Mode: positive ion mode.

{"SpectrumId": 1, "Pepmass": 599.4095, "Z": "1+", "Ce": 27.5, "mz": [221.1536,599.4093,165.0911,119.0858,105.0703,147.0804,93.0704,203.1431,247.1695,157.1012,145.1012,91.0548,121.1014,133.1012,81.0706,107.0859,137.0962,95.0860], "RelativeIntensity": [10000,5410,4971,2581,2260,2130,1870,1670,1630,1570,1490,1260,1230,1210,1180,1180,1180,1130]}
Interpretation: Ion formula C40H55O4+; adduct and structure open. Class: Prenol lipids. Confidence 0.96.
Peak assignments: 81.0706: C6H9+ | 91.0548: C7H7+ | 93.0704: C7H9+ | 95.0860: C7H11+ | 105.0703: C8H9+ | 107.0859: C8H11+ | 119.0858: C9H11+ | 121.1014: C9H13+ | 133.1012: C10H13+ | 137.0962: C9H13O+ | 145.1012: C11H13+ | 147.0804: C10H11O+ | 157.1012: C12H13+ | 165.0911: C10H13O2+ | 203.1431: C14H19O+ | 221.1536: C14H21O2+ | 247.1695: C16H23O2+ | 599.4093: C40H55O4+ (precursor)

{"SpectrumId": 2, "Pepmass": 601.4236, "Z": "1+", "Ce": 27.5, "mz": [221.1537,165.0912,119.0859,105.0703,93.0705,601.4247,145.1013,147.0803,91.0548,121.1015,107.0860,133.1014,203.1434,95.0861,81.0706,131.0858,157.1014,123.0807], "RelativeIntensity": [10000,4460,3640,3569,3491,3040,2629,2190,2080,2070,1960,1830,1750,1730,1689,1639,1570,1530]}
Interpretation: Ion formula C40H57O4+; adduct and structure open. Class: Prenol lipids. Confidence 1.00.
Peak assignments: 81.0706: C6H9+ | 91.0548: C7H7+ | 93.0705: C7H9+ | 95.0861: C7H11+ | 105.0703: C8H9+ | 107.0860: C8H11+ | 119.0859: C9H11+ | 121.1015: C9H13+ | 123.0807: C8H11O+ | 131.0858: C10H11+ | 133.1014: C10H13+ | 145.1013: C11H13+ | 147.0803: C10H11O+ | 157.1014: C12H13+ | 165.0912: C10H13O2+ | 203.1434: C14H19O+ | 221.1537: C14H21O2+ | 601.4247: C40H57O4+ (precursor)

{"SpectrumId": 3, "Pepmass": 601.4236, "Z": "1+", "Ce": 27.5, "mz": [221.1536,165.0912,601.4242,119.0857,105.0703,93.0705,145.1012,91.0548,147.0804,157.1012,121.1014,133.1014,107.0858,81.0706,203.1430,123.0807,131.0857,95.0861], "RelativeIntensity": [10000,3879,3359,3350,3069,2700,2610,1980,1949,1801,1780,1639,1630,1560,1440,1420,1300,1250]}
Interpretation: Ion formula C40H57O4+; adduct and structure open. Class: Prenol lipids. Confidence 1.00.
Peak assignments: 81.0706: C6H9+ | 91.0548: C7H7+ | 93.0705: C7H9+ | 95.0861: C7H11+ | 105.0703: C8H9+ | 107.0858: C8H11+ | 119.0857: C9H11+ | 121.1014: C9H13+ | 123.0807: C8H11O+ | 131.0857: C10H11+ | 133.1014: C10H13+ | 145.1012: C11H13+ | 147.0804: C10H11O+ | 157.1012: C12H13+ | 165.0912: C10H13O2+ | 203.1430: C14H19O+ | 221.1536: C14H21O2+ | 601.4242: C40H57O4+ (precursor)

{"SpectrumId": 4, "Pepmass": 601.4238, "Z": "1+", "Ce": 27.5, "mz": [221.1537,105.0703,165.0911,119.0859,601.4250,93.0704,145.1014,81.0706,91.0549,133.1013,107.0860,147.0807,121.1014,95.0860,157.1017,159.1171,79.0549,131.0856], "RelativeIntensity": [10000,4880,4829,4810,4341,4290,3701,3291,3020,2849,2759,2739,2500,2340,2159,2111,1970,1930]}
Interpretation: Ion formula C40H57O4+; adduct and structure open. Class: Prenol lipids. Confidence 0.98.
Peak assignments: 79.0549: C6H7+ | 81.0706: C6H9+ | 91.0549: C7H7+ | 93.0704: C7H9+ | 95.0860: C7H11+ | 105.0703: C8H9+ | 107.0860: C8H11+ | 119.0859: C9H11+ | 121.1014: C9H13+ | 131.0856: C10H11+ | 133.1013: C10H13+ | 145.1014: C11H13+ | 147.0807: C10H11O+ | 157.1017: C12H13+ | 159.1171: C12H15+ | 165.0911: C10H13O2+ | 221.1537: C14H21O2+ | 601.4250: C40H57O4+ (precursor)

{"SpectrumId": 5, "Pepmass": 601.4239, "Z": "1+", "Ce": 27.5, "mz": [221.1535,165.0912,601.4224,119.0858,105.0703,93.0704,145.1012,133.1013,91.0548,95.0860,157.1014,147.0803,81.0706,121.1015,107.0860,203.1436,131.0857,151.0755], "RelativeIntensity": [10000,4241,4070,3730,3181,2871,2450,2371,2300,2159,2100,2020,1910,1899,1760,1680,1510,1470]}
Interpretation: Ion formula C40H57O4+; adduct and structure open. Class: Prenol lipids. Confidence 1.00.
Peak assignments: 81.0706: C6H9+ | 91.0548: C7H7+ | 93.0704: C7H9+ | 95.0860: C7H11+ | 105.0703: C8H9+ | 107.0860: C8H11+ | 119.0858: C9H11+ | 121.1015: C9H13+ | 131.0857: C10H11+ | 133.1013: C10H13+ | 145.1012: C11H13+ | 147.0803: C10H11O+ | 151.0755: C9H11O2+ | 157.1014: C12H13+ | 165.0912: C10H13O2+ | 203.1436: C14H19O+ | 221.1535: C14H21O2+ | 601.4224: C40H57O4+ (precursor)

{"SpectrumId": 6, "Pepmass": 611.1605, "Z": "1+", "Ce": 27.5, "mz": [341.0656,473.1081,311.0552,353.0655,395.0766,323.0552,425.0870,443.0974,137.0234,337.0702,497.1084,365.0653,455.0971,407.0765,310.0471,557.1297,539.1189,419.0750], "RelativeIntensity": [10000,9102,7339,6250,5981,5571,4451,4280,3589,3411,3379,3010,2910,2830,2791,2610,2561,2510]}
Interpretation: Ion formula C27H31O16+; adduct and structure open. Confidence 1.00.
Peak assignments: 137.0234: C7H5O3+ | 310.0471: C17H10O6+• | 311.0552: C17H11O6+ | 323.0552: C18H11O6+ | 337.0702: C19H13O6+ | 341.0656: C18H13O7+ | 353.0655: C19H13O7+ | 443.0974: C22H19O10+ | 473.1081: C23H21O11+ | 497.1084: C25H21O11+ | 539.1189: C27H23O12+ | 557.1297: C27H25O13+

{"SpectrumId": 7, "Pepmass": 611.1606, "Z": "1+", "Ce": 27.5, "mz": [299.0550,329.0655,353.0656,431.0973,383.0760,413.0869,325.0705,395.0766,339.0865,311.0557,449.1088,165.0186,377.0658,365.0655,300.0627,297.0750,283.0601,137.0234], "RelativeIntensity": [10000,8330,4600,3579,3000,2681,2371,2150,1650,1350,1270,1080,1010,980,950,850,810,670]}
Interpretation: Ion formula C27H31O16+; adduct and structure open. Class: Flavonoids. Confidence 1.00.
Peak assignments: 137.0234: C7H5O3+ | 165.0186: C8H5O4+ | 283.0601: C16H11O5+ | 299.0550: C16H11O6+ | 311.0557: C17H11O6+ | 325.0705: C18H13O6+ | 329.0655: C17H13O7+ | 339.0865: C19H15O6+ | 353.0656: C19H13O7+ | 383.0760: C20H15O8+ | 413.0869: C21H17O9+ | 431.0973: C21H19O10+ | 449.1088: C21H21O11+

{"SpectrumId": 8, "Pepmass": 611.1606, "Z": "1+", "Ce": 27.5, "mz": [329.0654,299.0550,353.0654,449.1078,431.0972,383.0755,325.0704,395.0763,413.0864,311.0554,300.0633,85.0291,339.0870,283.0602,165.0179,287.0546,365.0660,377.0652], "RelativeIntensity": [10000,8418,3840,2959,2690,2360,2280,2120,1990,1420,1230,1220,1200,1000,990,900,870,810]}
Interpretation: Ion formula C27H31O16+; adduct and structure open. Class: Flavonoids. Confidence 1.00.
Peak assignments: 85.0291: C4H5O2+ | 165.0179: C8H5O4+ | 283.0602: C16H11O5+ | 287.0546: C15H11O6+ | 299.0550: C16H11O6+ | 300.0633: C16H12O6+• | 311.0554: C17H11O6+ | 325.0704: C18H13O6+ | 329.0654: C17H13O7+ | 339.0870: C19H15O6+ | 353.0654: C19H13O7+ | 413.0864: C21H17O9+ | 431.0972: C21H19O10+ | 449.1078: C21H21O11+

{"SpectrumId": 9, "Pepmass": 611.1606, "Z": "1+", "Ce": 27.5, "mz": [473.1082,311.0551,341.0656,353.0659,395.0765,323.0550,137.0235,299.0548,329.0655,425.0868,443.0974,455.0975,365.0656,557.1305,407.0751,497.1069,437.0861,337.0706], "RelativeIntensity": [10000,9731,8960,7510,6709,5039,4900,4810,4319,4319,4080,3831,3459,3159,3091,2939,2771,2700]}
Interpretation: Ion formula C27H31O16+; adduct and structure open. Confidence 1.00.
Peak assignments: 137.0235: C7H5O3+ | 299.0548: C16H11O6+ | 311.0551: C17H11O6+ | 323.0550: C18H11O6+ | 329.0655: C17H13O7+ | 337.0706: C19H13O6+ | 341.0656: C18H13O7+ | 353.0659: C19H13O7+ | 443.0974: C22H19O10+ | 473.1082: C23H21O11+ | 557.1305: C27H25O13+

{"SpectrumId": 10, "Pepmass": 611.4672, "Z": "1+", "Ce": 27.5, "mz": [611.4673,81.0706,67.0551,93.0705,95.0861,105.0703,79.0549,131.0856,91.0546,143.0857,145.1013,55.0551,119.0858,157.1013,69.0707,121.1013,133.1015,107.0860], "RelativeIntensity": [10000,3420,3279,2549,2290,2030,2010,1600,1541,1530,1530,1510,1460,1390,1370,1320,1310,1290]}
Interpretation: Ion formula C39H63O5+; adduct and structure open. Confidence 0.99.
Peak assignments: 55.0551: C4H7+ | 67.0551: C5H7+ | 69.0707: C5H9+ | 79.0549: C6H7+ | 81.0706: C6H9+ | 91.0546: C7H7+ | 93.0705: C7H9+ | 95.0861: C7H11+ | 105.0703: C8H9+ | 107.0860: C8H11+ | 119.0858: C9H11+ | 121.1013: C9H13+ | 131.0856: C10H11+ | 133.1015: C10H13+ | 143.0857: C11H11+ | 145.1013: C11H13+ | 157.1013: C12H13+ | 611.4673: C39H63O5+ (precursor)

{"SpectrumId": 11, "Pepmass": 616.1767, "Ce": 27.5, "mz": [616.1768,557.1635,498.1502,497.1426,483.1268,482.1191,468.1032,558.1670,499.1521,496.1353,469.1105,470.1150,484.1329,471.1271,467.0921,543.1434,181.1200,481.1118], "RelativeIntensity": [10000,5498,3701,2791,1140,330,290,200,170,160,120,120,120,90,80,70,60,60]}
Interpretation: Unassigned.

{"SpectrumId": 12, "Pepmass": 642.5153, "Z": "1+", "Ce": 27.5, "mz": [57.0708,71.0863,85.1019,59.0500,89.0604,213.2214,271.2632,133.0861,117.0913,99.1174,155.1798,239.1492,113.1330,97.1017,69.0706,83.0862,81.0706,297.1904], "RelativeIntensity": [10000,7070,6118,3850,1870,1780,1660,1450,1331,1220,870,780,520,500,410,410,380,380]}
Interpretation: Ion C33H72NO10+, likely [M+NH4]+ of C33H68O10; structure open. Class: Organooxygen compounds. Confidence 0.98.
Peak assignments: 57.0708: C4H9+ | 59.0500: C3H7O+ | 69.0706: C5H9+ | 71.0863: C5H11+ | 83.0862: C6H11+ | 85.1019: C6H13+ | 89.0604: C4H9O2+ | 97.1017: C7H13+ | 99.1174: C7H15+ | 113.1330: C8H17+ | 117.0913: C6H13O2+ | 133.0861: C6H13O3+ | 155.1798: C11H23+ | 213.2214: C14H29O+ | 239.1492: C10H23O6+ | 271.2632: C17H35O2+
Chance of each structure for C33H68O10 [M+NH4]+: CCCCCCCCCCCOCC(C)OCC(C)OCC(C)OCC(C)OCCOCCOCCOCCOCCO (in silico), p=0.18 | something else, p=0.82

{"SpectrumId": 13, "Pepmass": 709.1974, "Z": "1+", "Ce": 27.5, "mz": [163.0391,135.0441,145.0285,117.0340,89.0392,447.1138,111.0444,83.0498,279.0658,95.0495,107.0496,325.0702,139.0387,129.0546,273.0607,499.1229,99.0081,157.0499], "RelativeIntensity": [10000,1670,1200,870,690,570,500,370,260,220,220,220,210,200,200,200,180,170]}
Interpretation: Ion C32H37O18+, likely [M+H]+ of C32H36O18; structure open. Confidence 0.97.
Peak assignments: 89.0392: C7H5+ | 111.0444: C6H7O2+ | 117.0340: C8H5O+ | 135.0441: C8H7O2+ | 145.0285: C9H5O2+ | 163.0391: C9H7O3+ | 447.1138: C18H23O13+

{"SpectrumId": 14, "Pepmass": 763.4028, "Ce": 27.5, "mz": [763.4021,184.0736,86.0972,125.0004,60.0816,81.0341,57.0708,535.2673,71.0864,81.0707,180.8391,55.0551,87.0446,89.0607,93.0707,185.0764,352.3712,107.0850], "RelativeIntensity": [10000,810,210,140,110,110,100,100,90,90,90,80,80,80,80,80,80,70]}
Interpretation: Unknown.

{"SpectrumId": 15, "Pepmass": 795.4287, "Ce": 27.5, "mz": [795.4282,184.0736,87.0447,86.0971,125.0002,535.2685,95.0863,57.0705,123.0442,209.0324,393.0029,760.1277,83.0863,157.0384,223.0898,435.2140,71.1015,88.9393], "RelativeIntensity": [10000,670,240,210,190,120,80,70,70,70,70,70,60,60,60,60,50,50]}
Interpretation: Unassigned.

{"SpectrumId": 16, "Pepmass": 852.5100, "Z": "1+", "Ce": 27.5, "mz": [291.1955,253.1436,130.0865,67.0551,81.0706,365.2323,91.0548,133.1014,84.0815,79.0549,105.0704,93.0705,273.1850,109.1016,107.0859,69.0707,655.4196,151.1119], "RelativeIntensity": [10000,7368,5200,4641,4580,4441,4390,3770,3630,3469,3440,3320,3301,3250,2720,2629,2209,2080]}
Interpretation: Ion formula C45H74NO14+; adduct and structure open. Confidence 0.94.
Peak assignments: 67.0551: C5H7+ | 69.0707: C5H9+ | 79.0549: C6H7+ | 81.0706: C6H9+ | 91.0548: C7H7+ | 93.0705: C7H9+ | 105.0704: C8H9+ | 107.0859: C8H11+ | 109.1016: C8H13+ | 133.1014: C10H13+ | 151.1119: C10H15O+ | 253.1436: C14H21O4+ | 273.1850: C18H25O2+ | 291.1955: C18H27O3+ | 365.2323: C21H33O5+ | 655.4196: C39H59O8+

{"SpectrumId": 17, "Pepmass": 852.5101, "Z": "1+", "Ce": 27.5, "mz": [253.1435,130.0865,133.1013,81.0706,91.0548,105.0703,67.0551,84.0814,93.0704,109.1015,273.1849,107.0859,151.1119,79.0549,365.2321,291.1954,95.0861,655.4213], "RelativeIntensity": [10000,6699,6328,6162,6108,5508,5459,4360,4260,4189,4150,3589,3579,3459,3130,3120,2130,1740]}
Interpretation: Ion formula C45H74NO14+; adduct and structure open. Confidence 0.94.
Peak assignments: 67.0551: C5H7+ | 79.0549: C6H7+ | 81.0706: C6H9+ | 91.0548: C7H7+ | 93.0704: C7H9+ | 95.0861: C7H11+ | 105.0703: C8H9+ | 107.0859: C8H11+ | 109.1015: C8H13+ | 133.1013: C10H13+ | 151.1119: C10H15O+ | 253.1435: C14H21O4+ | 273.1849: C18H25O2+ | 291.1954: C18H27O3+ | 365.2321: C21H33O5+ | 655.4213: C39H59O8+

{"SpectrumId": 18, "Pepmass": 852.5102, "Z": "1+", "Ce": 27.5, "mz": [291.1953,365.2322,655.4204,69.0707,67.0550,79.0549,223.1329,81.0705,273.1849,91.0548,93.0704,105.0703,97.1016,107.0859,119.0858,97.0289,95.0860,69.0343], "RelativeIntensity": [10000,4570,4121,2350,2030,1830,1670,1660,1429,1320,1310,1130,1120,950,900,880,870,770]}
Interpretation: Ion C45H74NO14+, likely [M+NH4]+ of C45H70O14; structure open. Confidence 0.92.
Peak assignments: 67.0550: C5H7+ | 69.0343: C4H5O+ | 69.0707: C5H9+ | 79.0549: C6H7+ | 81.0705: C6H9+ | 91.0548: C7H7+ | 93.0704: C7H9+ | 95.0860: C7H11+ | 97.0289: C5H5O2+ | 97.1016: C7H13+ | 105.0703: C8H9+ | 107.0859: C8H11+ | 119.0858: C9H11+ | 223.1329: C13H19O3+ | 273.1849: C18H25O2+ | 291.1953: C18H27O3+ | 365.2322: C21H33O5+ | 655.4204: C39H59O8+

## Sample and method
Study organism: Tamarindus indica
Instrument: Q Exactive
Project: Reference metabolome of Tamarindus indica, several tissues, redundant spectra removed
